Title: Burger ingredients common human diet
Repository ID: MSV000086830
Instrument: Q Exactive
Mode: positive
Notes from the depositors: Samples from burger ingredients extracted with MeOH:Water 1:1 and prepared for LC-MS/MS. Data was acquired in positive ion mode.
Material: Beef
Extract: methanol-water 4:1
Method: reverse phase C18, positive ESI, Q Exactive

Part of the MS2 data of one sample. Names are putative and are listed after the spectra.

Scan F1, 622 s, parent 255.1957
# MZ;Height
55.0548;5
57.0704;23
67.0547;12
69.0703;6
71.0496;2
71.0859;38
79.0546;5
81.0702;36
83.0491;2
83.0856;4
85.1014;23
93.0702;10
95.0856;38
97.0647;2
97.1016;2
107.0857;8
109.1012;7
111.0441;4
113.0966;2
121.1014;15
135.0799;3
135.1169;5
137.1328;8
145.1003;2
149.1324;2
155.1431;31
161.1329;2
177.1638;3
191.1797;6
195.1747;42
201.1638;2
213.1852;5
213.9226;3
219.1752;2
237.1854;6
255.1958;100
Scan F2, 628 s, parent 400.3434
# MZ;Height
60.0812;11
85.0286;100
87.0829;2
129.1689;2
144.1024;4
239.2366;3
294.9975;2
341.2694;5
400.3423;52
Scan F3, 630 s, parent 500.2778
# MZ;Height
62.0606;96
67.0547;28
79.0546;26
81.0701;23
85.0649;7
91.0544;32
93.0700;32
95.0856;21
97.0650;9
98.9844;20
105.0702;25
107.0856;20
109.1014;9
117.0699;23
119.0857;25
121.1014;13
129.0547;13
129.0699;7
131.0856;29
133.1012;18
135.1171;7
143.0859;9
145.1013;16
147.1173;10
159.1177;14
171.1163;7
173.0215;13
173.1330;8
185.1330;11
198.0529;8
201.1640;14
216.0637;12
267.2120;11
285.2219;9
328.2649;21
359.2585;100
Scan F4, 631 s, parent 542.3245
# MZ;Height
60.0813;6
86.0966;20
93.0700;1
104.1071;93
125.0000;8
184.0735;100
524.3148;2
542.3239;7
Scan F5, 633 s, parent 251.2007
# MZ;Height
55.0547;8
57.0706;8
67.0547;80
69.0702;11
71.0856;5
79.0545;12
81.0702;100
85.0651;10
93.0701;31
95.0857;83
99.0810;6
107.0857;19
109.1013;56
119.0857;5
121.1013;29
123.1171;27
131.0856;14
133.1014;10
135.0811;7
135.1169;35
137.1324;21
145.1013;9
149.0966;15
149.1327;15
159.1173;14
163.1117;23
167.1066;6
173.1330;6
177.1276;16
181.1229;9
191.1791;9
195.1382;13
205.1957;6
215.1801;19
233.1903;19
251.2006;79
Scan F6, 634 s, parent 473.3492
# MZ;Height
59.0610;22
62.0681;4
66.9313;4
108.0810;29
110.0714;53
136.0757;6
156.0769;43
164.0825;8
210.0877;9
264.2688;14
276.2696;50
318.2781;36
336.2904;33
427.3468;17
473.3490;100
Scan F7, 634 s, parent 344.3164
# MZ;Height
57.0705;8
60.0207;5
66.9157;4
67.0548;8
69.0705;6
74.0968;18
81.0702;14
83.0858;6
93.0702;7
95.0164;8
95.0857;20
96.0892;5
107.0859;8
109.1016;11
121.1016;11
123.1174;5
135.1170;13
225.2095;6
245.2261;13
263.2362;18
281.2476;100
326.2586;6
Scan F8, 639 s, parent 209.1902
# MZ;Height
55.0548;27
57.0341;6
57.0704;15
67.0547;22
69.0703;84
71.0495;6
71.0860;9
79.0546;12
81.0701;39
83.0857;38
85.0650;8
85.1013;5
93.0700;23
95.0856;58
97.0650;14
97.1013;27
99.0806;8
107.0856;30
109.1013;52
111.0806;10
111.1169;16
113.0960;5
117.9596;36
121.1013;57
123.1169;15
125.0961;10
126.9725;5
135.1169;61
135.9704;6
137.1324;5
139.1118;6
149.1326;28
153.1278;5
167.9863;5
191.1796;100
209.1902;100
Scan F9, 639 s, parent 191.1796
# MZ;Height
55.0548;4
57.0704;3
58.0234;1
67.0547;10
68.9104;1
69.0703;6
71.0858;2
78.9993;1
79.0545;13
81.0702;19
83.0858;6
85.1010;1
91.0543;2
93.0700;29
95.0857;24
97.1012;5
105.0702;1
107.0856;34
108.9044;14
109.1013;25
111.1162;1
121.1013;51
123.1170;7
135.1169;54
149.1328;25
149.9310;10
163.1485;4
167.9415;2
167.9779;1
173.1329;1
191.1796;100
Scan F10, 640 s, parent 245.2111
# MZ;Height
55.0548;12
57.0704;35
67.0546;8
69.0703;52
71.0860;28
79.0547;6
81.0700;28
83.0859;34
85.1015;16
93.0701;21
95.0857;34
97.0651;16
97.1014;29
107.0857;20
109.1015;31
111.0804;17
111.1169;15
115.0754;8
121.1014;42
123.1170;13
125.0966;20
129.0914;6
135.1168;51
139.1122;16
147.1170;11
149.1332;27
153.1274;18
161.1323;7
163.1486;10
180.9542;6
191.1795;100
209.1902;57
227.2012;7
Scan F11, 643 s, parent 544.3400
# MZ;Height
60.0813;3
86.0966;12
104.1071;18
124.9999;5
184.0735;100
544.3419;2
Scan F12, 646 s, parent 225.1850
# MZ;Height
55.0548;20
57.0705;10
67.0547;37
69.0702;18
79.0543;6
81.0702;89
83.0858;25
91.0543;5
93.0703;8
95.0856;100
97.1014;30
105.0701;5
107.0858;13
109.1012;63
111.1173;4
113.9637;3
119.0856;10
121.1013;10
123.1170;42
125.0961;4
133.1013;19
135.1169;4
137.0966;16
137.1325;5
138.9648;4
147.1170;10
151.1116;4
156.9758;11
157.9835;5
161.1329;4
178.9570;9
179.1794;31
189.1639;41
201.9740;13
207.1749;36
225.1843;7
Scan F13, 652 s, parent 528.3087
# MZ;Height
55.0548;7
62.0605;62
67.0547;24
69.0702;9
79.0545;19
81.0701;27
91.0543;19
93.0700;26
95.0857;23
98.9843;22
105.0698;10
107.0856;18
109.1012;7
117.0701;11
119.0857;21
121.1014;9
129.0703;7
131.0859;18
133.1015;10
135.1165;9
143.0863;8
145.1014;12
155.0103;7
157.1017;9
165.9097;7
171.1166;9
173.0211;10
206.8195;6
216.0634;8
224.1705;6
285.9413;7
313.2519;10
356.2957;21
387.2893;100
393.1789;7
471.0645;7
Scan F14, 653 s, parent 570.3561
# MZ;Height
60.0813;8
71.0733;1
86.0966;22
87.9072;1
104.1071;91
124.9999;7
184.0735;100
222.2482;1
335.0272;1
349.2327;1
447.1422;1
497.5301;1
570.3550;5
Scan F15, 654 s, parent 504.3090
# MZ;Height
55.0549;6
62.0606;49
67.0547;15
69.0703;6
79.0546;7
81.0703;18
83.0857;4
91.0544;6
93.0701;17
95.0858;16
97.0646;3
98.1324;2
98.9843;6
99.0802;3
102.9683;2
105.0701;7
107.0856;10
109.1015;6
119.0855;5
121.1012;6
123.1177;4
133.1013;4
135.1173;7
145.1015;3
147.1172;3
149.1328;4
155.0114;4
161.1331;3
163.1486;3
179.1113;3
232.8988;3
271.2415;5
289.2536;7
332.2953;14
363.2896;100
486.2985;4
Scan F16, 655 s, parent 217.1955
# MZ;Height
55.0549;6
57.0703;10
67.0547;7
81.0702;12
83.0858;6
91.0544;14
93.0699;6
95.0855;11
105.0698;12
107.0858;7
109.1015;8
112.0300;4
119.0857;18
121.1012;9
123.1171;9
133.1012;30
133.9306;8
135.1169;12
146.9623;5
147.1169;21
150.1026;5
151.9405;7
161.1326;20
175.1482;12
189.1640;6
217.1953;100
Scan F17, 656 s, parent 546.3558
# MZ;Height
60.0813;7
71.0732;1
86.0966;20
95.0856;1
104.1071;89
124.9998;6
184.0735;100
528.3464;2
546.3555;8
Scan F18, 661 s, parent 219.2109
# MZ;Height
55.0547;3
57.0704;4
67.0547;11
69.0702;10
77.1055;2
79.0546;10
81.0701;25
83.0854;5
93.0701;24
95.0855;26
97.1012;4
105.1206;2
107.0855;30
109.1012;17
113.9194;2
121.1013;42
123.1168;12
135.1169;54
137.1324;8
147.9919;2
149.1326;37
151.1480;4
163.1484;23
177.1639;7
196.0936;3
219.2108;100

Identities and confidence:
F1 (255.1957): Composition C15H27O3+; not identified further.
Candidates for C15H28O4 [M+H-H2O]+, with the chance of each: CCCCCCCCCC(=O)CCC(O)CC(=O)O (in silico) (0.12) | 5-[(1S)-1,5-dihydroxyundecyl]oxolan-2-one, CCCCCCC(O)CCCC(O)C1CCC(=O)O1 (0.03) | other (0.85)
Peak formulas, by exact mass: 55.0548: C4H7+ | 57.0704: C4H9+ | 67.0547: C5H7+ | 69.0703: C5H9+ | 71.0496: C4H7O+ | 71.0859: C5H11+ | 79.0546: C6H7+ | 81.0702: C6H9+ | 83.0491: C5H7O+ | 83.0856: C6H11+ | 85.1014: C6H13+ | 93.0702: C7H9+ | 95.0856: C7H11+ | 97.0647: C6H9O+ | 97.1016: C7H13+ | 107.0857: C8H11+ | 109.1012: C8H13+ | 111.0441: C6H7O2+ | 113.0966: C7H13O+ | 121.1014: C9H13+ | 135.0799: C9H11O+ | 135.1169: C10H15+ | 137.1328: C10H17+ | 149.1324: C11H17+ | 155.1431: C10H19O+ | 161.1329: C12H17+ (C3H10O3 lost) | 177.1638: C13H21+ (C2H6O3 lost) | 191.1797: C14H23+ (CH2O2 + H2O lost) | 195.1747: C13H23O+ (C2H4O2 lost) | 201.1638: C15H21+ (3 H2O lost) | 213.1852: C13H25O2+ (C2H2O lost) | 219.1752: C15H23O+ (2 H2O lost) | 237.1854: C15H25O2+ (H2O lost) | 255.1958: precursor
F2 (400.3434): Composition C23H46NO4+; not identified further.
Peak formulas, by exact mass: 60.0812: C3H10N+ | 85.0286: C4H5O2+ | 341.2694: C20H37O4+ (C3H9N lost) | 400.3423: precursor
F3 (500.2778): Level 3: LPE 20:5 | C25H42NO7P | [M+H]+.
Peak formulas, by exact mass: 62.0606: C2H8NO+ | 67.0547: C5H7+ | 79.0546: C6H7+ | 81.0701: C6H9+ | 85.0649: C5H9O+ | 91.0544: C7H7+ | 93.0700: C7H9+ | 95.0856: C7H11+ | 97.0650: C6H9O+ | 98.9844: H4O4P+ | 105.0702: C8H9+ | 107.0856: C8H11+ | 109.1014: C8H13+ | 117.0699: C9H9+ | 119.0857: C9H11+ | 121.1014: C9H13+ | 129.0547: C6H9O3+ | 129.0699: C10H9+ | 131.0856: C10H11+ | 133.1012: C10H13+ | 135.1171: C10H15+ | 143.0859: C11H11+ | 145.1013: C11H13+ | 147.1173: C11H15+ | 159.1177: C12H15+ | 171.1163: C13H15+ | 173.0215: C3H10O6P+ | 173.1330: C13H17+ | 185.1330: C14H17+ | 198.0529: C5H13NO5P+ | 201.1640: C15H21+ | 216.0637: C5H15NO6P+ | 267.2120: C20H27+ | 285.2219: C20H29O+ | 328.2649: C22H34NO+ | 359.2585: C23H35O3+
F4 (542.3245): Fragments are those of a lysophosphatidylcholine. Mass fits LPC 20:5, C28H48NO7P, as [M+H]+.
Peak formulas, by exact mass: 60.0813: C3H10N+ | 86.0966: C5H12N+ | 104.1071: C5H14NO+ | 125.0000: C2H6O4P+ | 184.0735: C5H15NO4P+ | 542.3239: precursor
F5 (251.2007): Composition C16H27O2+; not identified further. Class: Fatty Acyls.
Peak formulas, by exact mass: 55.0547: C4H7+ | 57.0706: C4H9+ | 67.0547: C5H7+ | 69.0702: C5H9+ | 71.0856: C5H11+ | 79.0545: C6H7+ | 81.0702: C6H9+ | 85.0651: C5H9O+ | 93.0701: C7H9+ | 95.0857: C7H11+ | 99.0810: C6H11O+ | 107.0857: C8H11+ | 109.1013: C8H13+ | 119.0857: C9H11+ | 121.1013: C9H13+ | 123.1171: C9H15+ | 131.0856: C10H11+ | 133.1014: C10H13+ | 135.0811: C9H11O+ | 135.1169: C10H15+ | 137.1324: C10H17+ | 149.0966: C10H13O+ | 149.1327: C11H17+ | 163.1117: C11H15O+ (C5H12O lost) | 167.1066: C10H15O2+ (C6H12 lost) | 173.1330: C13H17+ (C3H10O2 lost) | 177.1276: C12H17O+ (C4H10O lost) | 181.1229: C11H17O2+ (C5H10 lost) | 191.1791: C14H23+ (C2H4O2 lost) | 195.1382: C12H19O2+ (C4H8 lost) | 205.1957: C15H25+ (CH2O2 lost) | 215.1801: C16H23+ (2 H2O lost) | 233.1903: C16H25O+ (H2O lost) | 251.2006: precursor
F6 (473.3492): Composition C27H45N4O3+; not identified further. Class: Carboxylic acids and derivatives.
Peak formulas, by exact mass: 59.0610: C2H7N2+ | 108.0810: C7H10N+ | 110.0714: C5H8N3+ | 136.0757: C8H10NO+ | 156.0769: C6H10N3O2+ | 164.0825: C8H10N3O+ | 210.0877: C9H12N3O3+ | 264.2688: C18H34N+ | 276.2696: C19H34N+ | 318.2781: C19H34N4+• | 336.2904: C21H38NO2+ | 473.3490: precursor
F7 (344.3164): C20H42NO3+; most likely C20H38O3 as [M+NH4]+. No structure assigned. Class: Fatty Acyls.
Peak formulas, by exact mass: 57.0705: C4H9+ | 67.0548: C5H7+ | 69.0705: C5H9+ | 81.0702: C6H9+ | 83.0858: C6H11+ | 93.0702: C7H9+ | 95.0857: C7H11+ | 107.0859: C8H11+ | 109.1016: C8H13+ | 121.1016: C9H13+ | 123.1174: C9H15+ | 135.1170: C10H15+ | 245.2261: C18H29+ (C2H13NO3 lost) | 281.2476: C18H33O2+ (C2H9NO lost)
F8 (209.1902): Composition C14H25O+; not identified further. Class: Fatty Acyls.
Peak formulas, by exact mass: 55.0548: C4H7+ | 57.0341: C3H5O+ | 57.0704: C4H9+ | 67.0547: C5H7+ | 69.0703: C5H9+ | 71.0495: C4H7O+ | 71.0860: C5H11+ | 79.0546: C6H7+ | 81.0701: C6H9+ | 83.0857: C6H11+ | 85.0650: C5H9O+ | 85.1013: C6H13+ | 93.0700: C7H9+ | 95.0856: C7H11+ | 97.0650: C6H9O+ | 97.1013: C7H13+ | 99.0806: C6H11O+ | 107.0856: C8H11+ | 109.1013: C8H13+ | 111.0806: C7H11O+ (C7H14 lost) | 111.1169: C8H15+ (C6H10O lost) | 113.0960: C7H13O+ (C7H12 lost) | 121.1013: C9H13+ (C5H12O lost) | 123.1169: C9H15+ (C5H10O lost) | 125.0961: C8H13O+ (C6H12 lost) | 135.1169: C10H15+ (C4H10O lost) | 137.1324: C10H17+ (C4H8O lost) | 139.1118: C9H15O+ (C5H10 lost) | 149.1326: C11H17+ (C3H8O lost) | 153.1278: C10H17O+ (C4H8 lost) | 191.1796: C14H23+ (H2O lost) | 209.1902: precursor
F9 (191.1796): Composition C14H23+; not identified further.
Peak formulas, by exact mass: 55.0548: C4H7+ | 57.0704: C4H9+ | 67.0547: C5H7+ | 69.0703: C5H9+ | 79.0545: C6H7+ | 81.0702: C6H9+ | 83.0858: C6H11+ | 93.0700: C7H9+ (C7H14 lost) | 95.0857: C7H11+ (C7H12 lost) | 97.1012: C7H13+ (C7H10 lost) | 107.0856: C8H11+ (C6H12 lost) | 109.1013: C8H13+ (C6H10 lost) | 121.1013: C9H13+ (C5H10 lost) | 123.1170: C9H15+ (C5H8 lost) | 135.1169: C10H15+ (C4H8 lost) | 149.1328: C11H17+ (C3H6 lost) | 163.1485: C12H19+ (C2H4 lost) | 191.1796: precursor
F10 (245.2111): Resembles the [M+H]+ spectrum of 16-hydroxypalmitic acid (O=C(O)CCCCCCCCCCCCCCCO, m/z 273.2424); the precursor differs by -C2H4. Formula C14H28O3, [M+H]+. Most simply C2H4 fewer (chain two carbons shorter), position undetermined. Treat the relationship as a lead only.
Peak formulas, by exact mass: 55.0548: C4H7+ | 57.0704: C4H9+ | 67.0546: C5H7+ | 69.0703: C5H9+ | 71.0860: C5H11+ | 79.0547: C6H7+ | 81.0700: C6H9+ | 83.0859: C6H11+ | 85.1015: C6H13+ | 93.0701: C7H9+ | 95.0857: C7H11+ | 97.0651: C6H9O+ | 97.1014: C7H13+ | 107.0857: C8H11+ | 109.1015: C8H13+ | 111.0804: C7H11O+ | 111.1169: C8H15+ | 115.0754: C6H11O2+ | 121.1014: C9H13+ | 123.1170: C9H15+ | 125.0966: C8H13O+ | 129.0914: C7H13O2+ | 149.1332: C11H17+ (C3H12O3 lost) | 163.1486: C12H19+ (C2H10O3 lost) | 191.1795: C14H23+ (3 H2O lost) | 209.1902: C14H25O+ (2 H2O lost) | 227.2012: C14H27O2+ (H2O lost)
F11 (544.3400): LPC 20:4, C28H50NO7P, [M+H]+; lysophosphatidylcholine by its class-specific fragments.
Peak formulas, by exact mass: 86.0966: C5H12N+ | 104.1071: C5H14NO+ | 124.9999: C2H6O4P+ | 184.0735: C5H15NO4P+ | 544.3419: precursor
F12 (225.1850): Composition C14H25O2+; not identified further.
Peak formulas, by exact mass: 55.0548: C4H7+ | 57.0705: C4H9+ | 67.0547: C5H7+ | 69.0702: C5H9+ | 79.0543: C6H7+ | 81.0702: C6H9+ | 83.0858: C6H11+ | 91.0543: C7H7+ | 93.0703: C7H9+ | 95.0856: C7H11+ | 97.1014: C7H13+ | 105.0701: C8H9+ | 107.0858: C8H11+ | 109.1012: C8H13+ | 119.0856: C9H11+ | 121.1013: C9H13+ | 123.1170: C9H15+ | 125.0961: C8H13O+ | 135.1169: C10H15+ (C4H10O2 lost) | 137.0966: C9H13O+ (C5H12O lost) | 137.1325: C10H17+ (C4H8O2 lost) | 147.1170: C11H15+ (C3H10O2 lost) | 151.1116: C10H15O+ (C4H10O lost) | 179.1794: C13H23+ (CH2O2 lost) | 189.1639: C14H21+ (2 H2O lost) | 207.1749: C14H23O+ (H2O lost) | 225.1843: precursor
F13 (528.3087): Lipid: LPE 22:5 (C27H46NO7P, [M+H]+).
Peak formulas, by exact mass: 55.0548: C4H7+ | 62.0605: C2H8NO+ | 67.0547: C5H7+ | 69.0702: C5H9+ | 79.0545: C6H7+ | 81.0701: C6H9+ | 91.0543: C7H7+ | 93.0700: C7H9+ | 95.0857: C7H11+ | 98.9843: H4O4P+ | 105.0698: C8H9+ | 107.0856: C8H11+ | 109.1012: C8H13+ | 117.0701: C9H9+ | 119.0857: C9H11+ | 121.1014: C9H13+ | 129.0703: C10H9+ | 131.0859: C10H11+ | 133.1015: C10H13+ | 135.1165: C10H15+ | 143.0863: C11H11+ | 145.1014: C11H13+ | 155.0103: C3H8O5P+ | 157.1017: C12H13+ | 171.1166: C13H15+ | 173.0211: C3H10O6P+ | 216.0634: C5H15NO6P+ | 356.2957: C24H38NO+ | 387.2893: C25H39O3+
F14 (570.3561): Lipid: LPC 22:5 (C30H52NO7P, [M+H]+).
Peak formulas, by exact mass: 60.0813: C3H10N+ | 86.0966: C5H12N+ | 104.1071: C5H14NO+ | 124.9999: C2H6O4P+ | 184.0735: C5H15NO4P+ | 570.3550: precursor
F15 (504.3090): lysophosphatidylethanolamine; LPE 20:3; C25H46NO7P; [M+H]+.
Peak formulas, by exact mass: 55.0549: C4H7+ | 62.0606: C2H8NO+ | 67.0547: C5H7+ | 69.0703: C5H9+ | 79.0546: C6H7+ | 81.0703: C6H9+ | 91.0544: C7H7+ | 93.0701: C7H9+ | 95.0858: C7H11+ | 98.9843: H4O4P+ | 105.0701: C8H9+ | 107.0856: C8H11+ | 109.1015: C8H13+ | 119.0855: C9H11+ | 121.1012: C9H13+ | 133.1013: C10H13+ | 135.1173: C10H15+ | 271.2415: C20H31+ | 289.2536: C20H33O+ | 332.2953: C22H38NO+ | 363.2896: C23H39O3+ | 486.2985: C25H45NO6P+ (H2O lost)
F16 (217.1955): Composition C16H25+; not identified further.
Peak formulas, by exact mass: 55.0549: C4H7+ | 57.0703: C4H9+ | 67.0547: C5H7+ | 81.0702: C6H9+ | 83.0858: C6H11+ | 91.0544: C7H7+ | 93.0699: C7H9+ | 95.0855: C7H11+ | 105.0698: C8H9+ | 107.0858: C8H11+ | 109.1015: C8H13+ | 119.0857: C9H11+ (C7H14 lost) | 121.1012: C9H13+ (C7H12 lost) | 123.1171: C9H15+ (C7H10 lost) | 133.1012: C10H13+ (C6H12 lost) | 135.1169: C10H15+ (C6H10 lost) | 147.1169: C11H15+ (C5H10 lost) | 161.1326: C12H17+ (C4H8 lost) | 175.1482: C13H19+ (C3H6 lost) | 189.1640: C14H21+ (C2H4 lost) | 217.1953: precursor
F17 (546.3558): Fragments are those of a lysophosphatidylcholine. Mass fits LPC 20:3, C28H52NO7P, as [M+H]+.
Peak formulas, by exact mass: 60.0813: C3H10N+ | 86.0966: C5H12N+ | 104.1071: C5H14NO+ | 124.9998: C2H6O4P+ | 184.0735: C5H15NO4P+ | 546.3555: precursor
F18 (219.2109): Composition C16H27+; not identified further.
Peak formulas, by exact mass: 55.0547: C4H7+ | 57.0704: C4H9+ | 67.0547: C5H7+ | 69.0702: C5H9+ | 79.0546: C6H7+ | 81.0701: C6H9+ | 83.0854: C6H11+ | 93.0701: C7H9+ | 95.0855: C7H11+ | 97.1012: C7H13+ | 107.0855: C8H11+ | 109.1012: C8H13+ | 121.1013: C9H13+ (C7H14 lost) | 123.1168: C9H15+ (C7H12 lost) | 135.1169: C10H15+ (C6H12 lost) | 137.1324: C10H17+ (C6H10 lost) | 149.1326: C11H17+ (C5H10 lost) | 151.1480: C11H19+ (C5H8 lost) | 163.1484: C12H19+ (C4H8 lost) | 177.1639: C13H21+ (C3H6 lost) | 219.2108: precursor
